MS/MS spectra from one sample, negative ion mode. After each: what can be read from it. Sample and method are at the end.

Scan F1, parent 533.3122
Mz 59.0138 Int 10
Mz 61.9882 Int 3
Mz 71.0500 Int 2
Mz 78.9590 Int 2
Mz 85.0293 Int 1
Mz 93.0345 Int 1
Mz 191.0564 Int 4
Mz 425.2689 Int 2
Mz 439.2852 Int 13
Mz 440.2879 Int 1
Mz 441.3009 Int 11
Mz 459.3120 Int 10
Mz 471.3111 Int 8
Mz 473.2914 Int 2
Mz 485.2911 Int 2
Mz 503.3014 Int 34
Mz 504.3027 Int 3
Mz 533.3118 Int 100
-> Ion C30H45O8-, likely [M-H]- of C30H46O8; structure open. Confidence 0.99. Collision energy 27.5.
Peak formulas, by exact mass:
- 533.3118 precursor
- 503.3014 C29H43O7-
- 485.2911 C29H41O6-
- 473.2914 C28H41O6-
- 471.3111 C29H43O5-
- 459.3120 C28H43O5-
- 441.3009 C28H41O4-
- 439.2852 C28H39O4-
- 191.0564 C7H11O6-
- 71.0500 C4H7O-
- 59.0138 C2H3O2-

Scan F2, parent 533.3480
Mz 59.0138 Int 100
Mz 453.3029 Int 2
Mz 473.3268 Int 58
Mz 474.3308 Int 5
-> Ion formula C31H49O7-; adduct and structure open. Confidence 1.00. Collision energy 27.5.
Peak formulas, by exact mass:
- 473.3268 C29H45O5-
- 59.0138 C2H3O2-

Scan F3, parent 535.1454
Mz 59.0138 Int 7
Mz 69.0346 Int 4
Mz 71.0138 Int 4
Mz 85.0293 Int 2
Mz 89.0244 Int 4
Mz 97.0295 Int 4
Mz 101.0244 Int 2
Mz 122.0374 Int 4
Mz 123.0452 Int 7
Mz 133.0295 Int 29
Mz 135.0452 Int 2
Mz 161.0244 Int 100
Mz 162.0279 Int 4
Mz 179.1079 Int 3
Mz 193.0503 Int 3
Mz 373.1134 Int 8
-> Ion C25H27O13-, likely [M-H]- of C25H28O13; structure open. Confidence 0.99. Collision energy 27.5.
Peak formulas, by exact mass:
- 373.1134 C16H21O10-
- 161.0244 C9H5O3-
- 133.0295 C8H5O2-
- 123.0452 C7H7O2-
- 97.0295 C5H5O2-
- 71.0138 C3H3O2-
- 59.0138 C2H3O2-

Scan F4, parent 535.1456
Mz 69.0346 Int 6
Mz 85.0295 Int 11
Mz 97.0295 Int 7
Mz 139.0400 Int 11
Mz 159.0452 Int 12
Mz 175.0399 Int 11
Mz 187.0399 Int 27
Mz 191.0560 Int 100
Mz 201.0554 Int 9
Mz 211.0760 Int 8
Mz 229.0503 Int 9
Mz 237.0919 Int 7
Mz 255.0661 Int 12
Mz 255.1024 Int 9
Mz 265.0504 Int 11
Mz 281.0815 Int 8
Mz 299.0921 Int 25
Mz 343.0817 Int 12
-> Ion C25H27O13-, likely [M-H]- of C25H28O13; structure open. Confidence 0.91. Collision energy 27.5.
Peak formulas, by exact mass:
- 343.0817 C18H15O7-
- 299.0921 C17H15O5-
- 281.0815 C17H13O4-
- 265.0504 C16H9O4-
- 255.1024 C16H15O3-
- 255.0661 C15H11O4-
- 237.0919 C16H13O2-
- 229.0503 C13H9O4-
- 211.0760 C14H11O2-
- 201.0554 C12H9O3-
- 191.0560 C7H11O6-
- 187.0399 C11H7O3-
- 175.0399 C10H7O3-
- 159.0452 C10H7O2-
- 139.0400 C7H7O3-
- 97.0295 C5H5O2-
- 85.0295 C4H5O2-
- 69.0346 C4H5O-

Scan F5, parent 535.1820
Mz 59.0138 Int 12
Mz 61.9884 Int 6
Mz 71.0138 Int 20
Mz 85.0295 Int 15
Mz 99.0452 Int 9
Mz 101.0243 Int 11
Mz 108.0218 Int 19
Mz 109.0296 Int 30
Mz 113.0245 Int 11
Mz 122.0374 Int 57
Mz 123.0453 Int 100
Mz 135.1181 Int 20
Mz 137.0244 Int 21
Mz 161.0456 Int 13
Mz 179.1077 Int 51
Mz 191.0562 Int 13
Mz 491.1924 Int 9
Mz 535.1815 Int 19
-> Ion C26H31O12-, likely [M-H]- of C26H32O12; structure open. Confidence 0.90. Collision energy 27.5.
Peak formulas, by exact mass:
- 535.1815 precursor
- 491.1924 C25H31O10-
- 191.0562 C7H11O6-
- 179.1077 C11H15O2-
- 161.0456 C6H9O5-
- 137.0244 C7H5O3-
- 135.1181 C10H15-
- 123.0453 C7H7O2-
- 122.0374 C7H6O2-•
- 113.0245 C5H5O3-
- 109.0296 C6H5O2-
- 108.0218 C6H4O2-•
- 101.0243 C4H5O3-
- 99.0452 C5H7O2-
- 85.0295 C4H5O2-
- 71.0138 C3H3O2-
- 59.0138 C2H3O2-

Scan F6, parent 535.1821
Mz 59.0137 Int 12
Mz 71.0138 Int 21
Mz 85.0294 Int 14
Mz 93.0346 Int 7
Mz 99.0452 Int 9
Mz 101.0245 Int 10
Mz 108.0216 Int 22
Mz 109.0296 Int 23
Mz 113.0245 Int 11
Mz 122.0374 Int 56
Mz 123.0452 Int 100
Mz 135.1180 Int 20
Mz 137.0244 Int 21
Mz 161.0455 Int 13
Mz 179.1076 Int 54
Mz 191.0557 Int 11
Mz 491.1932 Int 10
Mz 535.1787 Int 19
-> Ion C26H31O12-, likely [M-H]- of C26H32O12; structure open. Confidence 0.90. Collision energy 27.5.
Peak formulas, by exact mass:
- 535.1787 precursor
- 491.1932 C25H31O10-
- 191.0557 C7H11O6-
- 179.1076 C11H15O2-
- 161.0455 C6H9O5-
- 137.0244 C7H5O3-
- 135.1180 C10H15-
- 123.0452 C7H7O2-
- 122.0374 C7H6O2-•
- 113.0245 C5H5O3-
- 109.0296 C6H5O2-
- 108.0216 C6H4O2-•
- 101.0245 C4H5O3-
- 99.0452 C5H7O2-
- 93.0346 C6H5O-
- 85.0294 C4H5O2-
- 71.0138 C3H3O2-
- 59.0137 C2H3O2-

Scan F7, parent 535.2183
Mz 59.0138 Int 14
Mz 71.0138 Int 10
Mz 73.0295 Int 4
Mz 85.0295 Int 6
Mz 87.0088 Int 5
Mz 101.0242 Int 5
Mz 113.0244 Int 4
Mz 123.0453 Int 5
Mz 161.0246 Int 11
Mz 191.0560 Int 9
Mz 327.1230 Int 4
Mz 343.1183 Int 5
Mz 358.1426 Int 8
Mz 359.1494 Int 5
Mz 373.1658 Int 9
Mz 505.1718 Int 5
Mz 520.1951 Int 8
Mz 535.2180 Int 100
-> Ion formula C27H35O11-; adduct and structure open. Class: Lignan glycosides. Confidence 0.99. Collision energy 27.5.
Peak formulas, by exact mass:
- 535.2180 precursor
- 520.1951 C26H32O11-•
- 505.1718 C25H29O11-
- 373.1658 C21H25O6-
- 359.1494 C20H23O6-
- 358.1426 C20H22O6-•
- 343.1183 C19H19O6-
- 191.0560 C7H11O6-
- 161.0246 C9H5O3-
- 123.0453 C7H7O2-
- 113.0244 C5H5O3-
- 101.0242 C4H5O3-
- 87.0088 C3H3O3-
- 85.0295 C4H5O2-
- 73.0295 C3H5O2-
- 71.0138 C3H3O2-
- 59.0138 C2H3O2-

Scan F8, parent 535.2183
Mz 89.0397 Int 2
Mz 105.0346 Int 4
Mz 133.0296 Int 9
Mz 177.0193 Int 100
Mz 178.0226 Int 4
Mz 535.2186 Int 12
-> Ion C27H35O11-, likely [M-H]- of C27H36O11; structure open. Confidence 0.71. Collision energy 27.5.
Peak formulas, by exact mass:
- 535.2186 precursor
- 177.0193 C9H5O4-
- 133.0296 C8H5O2-
- 105.0346 C7H5O-

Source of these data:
Source given for the study: Nyssa sinensis
Acquired on: Q Exactive
Data set: Reference metabolome of Nyssa sinensis, several tissues, redundant spectra removed
